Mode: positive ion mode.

Scan(id="F1", parent_mz=492.4045, charge="1+", mzs=np.array([60.0807, 88.1119, 102.1274]), intensities=np.array([3, 8, 100]), assignment=["", "C5H14N+", "C6H16N+"])
Annotation: Tentative composition C30H54NO4+. Eluted at 20.3 min. Energy setting: 30.

Scan(id="F2", parent_mz=854.7224, charge="1+", mzs=np.array([95.0852, 109.1008, 117.0696, 119.0852, 121.1008, 131.0852, 145.1009, 201.1634, 285.2480, 325.2733, 535.4715, 569.4564, 589.5184, 609.4877]), intensities=np.array([31, 20, 16, 17, 22, 25, 15, 32, 18, 23, 100, 23, 18, 17]), assignment=["C7H11+", "C8H13+", "C9H9+", "C9H11+", "C9H13+", "C10H11+", "C11H13+", "C15H21+", "", "C20H37O3+", "C34H63O4+", "C37H61O4+", "C38H69O4+", "C40H65O4+"])
Annotation: Level 3: TG 51:6 | C54H92O6 | [M+NH4]+. Eluted at 20.3 min. Energy setting: 30.

Scan(id="F3", parent_mz=706.6705, charge="1+", mzs=np.array([81.0698, 83.0856, 88.1122, 95.0852, 97.1012, 102.1280, 109.1008, 111.1166, 125.1326, 138.0748, 255.7559, 258.9062, 263.2360, 495.2658]), intensities=np.array([39, 73, 50, 54, 71, 46, 65, 100, 42, 40, 41, 42, 75, 55]), assignment=["C6H9+", "C6H11+", "C5H14N+", "C7H11+", "C7H13+", "C6H16N+", "C8H13+", "C8H15+", "C9H17+", "C4H12NO4+", "", "", "C18H31O+", ""])
Annotation: Tentative composition C45H88NO4+. This ion alone may not settle the call. Eluted at 20.3 min. Energy setting: 30.

Scan(id="F4", parent_mz=920.7690, charge="1+", mzs=np.array([105.0696, 107.0853, 109.1009, 119.0853, 121.1010, 133.1010, 135.1167, 161.1322, 163.1478, 597.4887, 599.5029, 621.4855, 623.5020, 625.5187]), intensities=np.array([40, 56, 61, 45, 71, 44, 52, 48, 40, 40, 100, 59, 54, 93]), assignment=["C8H9+", "C8H11+", "C8H13+", "C9H11+", "C9H13+", "C10H13+", "C10H15+", "C12H17+", "C12H19+", "", "C39H67O4+", "C41H65O4+", "C41H67O4+", "C41H69O4+"])
Annotation: Level 3: TG 56:8 | C59H98O6 | [M+NH4]+. Eluted at 20.4 min. Energy setting: 30.

Scan(id="F5", parent_mz=754.6914, charge="1+", mzs=np.array([81.0698, 83.0854, 95.0852, 97.1009, 109.1009, 111.1167, 123.1165, 137.1321, 467.4087, 495.4403, 496.4428, 509.4583, 523.4719, 551.5007]), intensities=np.array([7, 9, 14, 11, 11, 6, 9, 5, 12, 100, 7, 6, 48, 9]), assignment=["C6H9+", "C6H11+", "C7H11+", "C7H13+", "C8H13+", "C8H15+", "C9H15+", "C10H17+", "C29H55O4+", "C31H59O4+", "", "", "C33H63O4+", "C35H67O4+"])
Annotation: triacylglycerol; TG 43:0; C46H88O6; [M+NH4]+. Eluted at 20.4 min. Energy setting: 30.

Scan(id="F6", parent_mz=947.7809, charge="1+", mzs=np.array([105.0700, 107.0854, 109.1012, 121.1012, 123.1162, 131.0854, 133.1012, 135.1172, 175.1483, 624.5093, 625.5182, 626.5240, 649.5139, 650.5281]), intensities=np.array([40, 40, 100, 52, 34, 30, 33, 40, 32, 57, 46, 79, 30, 36]), assignment=["C8H9+", "C8H11+", "C8H13+", "C9H13+", "C9H15+", "C10H11+", "C10H13+", "C10H15+", "C13H19+", "C41H68O4+•", "C41H69O4+", "C41H70O4+•", "C38H69N2O6+", ""])
Annotation: Composition C60H103N2O6+; not identified further. This ion alone may not settle the call. Eluted at 20.4 min. Energy setting: 30.

Scan(id="F7", parent_mz=926.7797, charge="1+", mzs=np.array([97.1008, 102.1274, 121.1014, 381.2989, 589.5154, 857.2236]), intensities=np.array([7, 100, 11, 9, 61, 9]), assignment=["C7H13+", "C6H16N+", "C9H13+", "C23H41O4+", "C36H70NaO4+", ""])
Annotation: Composition C56H105NNaO7+; not identified further. This ion alone may not settle the call. Eluted at 20.4 min. Energy setting: 30.

Scan(id="F8", parent_mz=906.7533, charge="1+", mzs=np.array([95.0853, 109.1009, 117.0697, 119.0853, 121.1009, 131.0853, 135.1167, 159.1168, 201.1636, 325.2736, 337.2739, 587.5035, 609.4872, 621.4877]), intensities=np.array([35, 20, 17, 17, 25, 22, 19, 16, 28, 24, 19, 100, 18, 20]), assignment=["C7H11+", "C8H13+", "C9H9+", "C9H11+", "C9H13+", "C10H11+", "C10H15+", "C12H15+", "C15H21+", "C20H37O3+", "C21H37O3+", "C38H67O4+", "C40H65O4+", "C41H65O4+"])
Annotation: triacylglycerol; TG 55:8; C58H96O6; [M+NH4]+. Eluted at 20.4 min. Energy setting: 30.

Scan(id="F9", parent_mz=694.6703, charge="1+", mzs=np.array([81.0699, 83.0854, 85.1010, 95.0851, 97.1009, 109.1011, 111.1165, 125.1322, 135.1169, 139.1116, 139.1479, 153.1638, 247.2405, 265.2522]), intensities=np.array([9, 58, 29, 7, 100, 4, 75, 34, 4, 5, 10, 4, 8, 15]), assignment=["C6H9+", "C6H11+", "C6H13+", "C7H11+", "C7H13+", "C8H13+", "C8H15+", "C9H17+", "C10H15+", "C9H15O+", "C10H19+", "C11H21+", "C18H31+", "C18H33O+"])
Annotation: Composition C44H88NO4+; not identified further. Eluted at 20.4 min. Energy setting: 30.

Scan(id="F10", parent_mz=956.7696, charge="1+", mzs=np.array([105.0697, 107.0853, 109.1010, 117.0697, 119.0854, 121.1009, 131.0853, 133.1010, 145.1011, 159.1167, 173.1322, 201.1637, 353.3047, 637.5186]), intensities=np.array([37, 32, 28, 49, 52, 34, 65, 34, 45, 40, 29, 77, 97, 100]), assignment=["C8H9+", "C8H11+", "C8H13+", "C9H9+", "C9H11+", "C9H13+", "C10H11+", "C10H13+", "C11H13+", "C12H15+", "C13H17+", "C15H21+", "C22H41O3+", "C42H69O4+"])
Annotation: [M+NH4]+ of TG 59:11, C62H98O6 (rule-based lipid annotation). Eluted at 20.4 min. Energy setting: 30.

Scan(id="F11", parent_mz=677.6436, charge="1+", mzs=np.array([81.0697, 83.0854, 85.1010, 95.0853, 97.1010, 109.1009, 111.1166, 121.1008, 125.1322, 135.1166, 139.1479, 149.1321, 247.2417, 265.2523]), intensities=np.array([8, 59, 30, 9, 100, 6, 69, 5, 30, 5, 7, 5, 9, 11]), assignment=["C6H9+", "C6H11+", "C6H13+", "C7H11+", "C7H13+", "C8H13+", "C8H15+", "C9H13+", "C9H17+", "C10H15+", "C10H19+", "C11H17+", "C18H31+", "C18H33O+"])
Annotation: Tentative composition C44H85O4+. Eluted at 20.4 min. Energy setting: 30.

Scan(id="F12", parent_mz=720.6862, charge="1+", mzs=np.array([81.0699, 83.0854, 85.1013, 88.1123, 95.0851, 97.1010, 109.1012, 111.1166, 121.1014, 123.1170, 125.1322, 139.1484, 279.0237, 291.2682]), intensities=np.array([12, 48, 26, 8, 16, 100, 11, 81, 8, 10, 45, 7, 7, 14]), assignment=["C6H9+", "C6H11+", "C6H13+", "", "C7H11+", "C7H13+", "C8H13+", "C8H15+", "C9H13+", "C9H15+", "C9H17+", "C10H19+", "", "C20H35O+"])
Annotation: Composition C46H90NO4+; not identified further. Eluted at 20.4 min. Energy setting: 30.

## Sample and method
Organism: Caenorhabditis elegans
Mass spectrometer: Thermo Orbitrap ID-X Tribrid
Sample: method: positive mode lipidomics, C18; time: day 1 adult; genotype: wild type; material: whole worms (day 1 adults); medium: NGM plates with OP50, 51 mM NaCl; chromatography: Reversed phase; Thermo Accucore Vanquish C18+ UHPLC (100 x 2.1mm, 1.5um)
Study: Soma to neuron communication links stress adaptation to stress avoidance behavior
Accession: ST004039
